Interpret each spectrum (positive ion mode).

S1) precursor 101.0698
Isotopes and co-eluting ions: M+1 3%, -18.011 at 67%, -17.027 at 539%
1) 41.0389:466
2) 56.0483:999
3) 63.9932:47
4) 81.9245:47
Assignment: Composition C4H9N2O+; not identified further. This ion alone may not settle the call. tR 6.9 min. CE 20.
Peak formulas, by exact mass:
  41.0389: C3H5+ (CH4N2O lost)
  56.0483: C3H6N+ (CH3NO lost)

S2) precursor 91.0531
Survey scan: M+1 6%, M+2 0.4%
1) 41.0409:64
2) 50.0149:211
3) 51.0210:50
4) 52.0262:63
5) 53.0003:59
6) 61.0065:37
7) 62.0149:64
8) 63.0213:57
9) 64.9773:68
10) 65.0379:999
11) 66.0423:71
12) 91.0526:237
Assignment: Composition C7H7+; not identified further. tR 6.9 min. CE 20.
Peak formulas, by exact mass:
  63.0213: C5H3+ (C2H4 lost)
  65.0379: C5H5+ (C2H2 lost)
  91.0526: C7H7+ (precursor)

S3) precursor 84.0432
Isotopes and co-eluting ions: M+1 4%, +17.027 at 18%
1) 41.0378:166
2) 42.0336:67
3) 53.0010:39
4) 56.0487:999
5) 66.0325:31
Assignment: Composition C4H6NO+; not identified further. May be an in-source fragment. tR 6.9 min. CE 20.
Peak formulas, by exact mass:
  41.0378: C3H5+ (HNCO lost)
  42.0336: C2H4N+ (C2H2O lost)
  56.0487: C3H6N+ (CO lost)

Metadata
Sample origin: Homo sapiens
MS platform: Bruker TIMS tof MS
Run details: extract: FASP filtrate; material: urine; sample source: Urine; factor: Metabolite peak Area
Data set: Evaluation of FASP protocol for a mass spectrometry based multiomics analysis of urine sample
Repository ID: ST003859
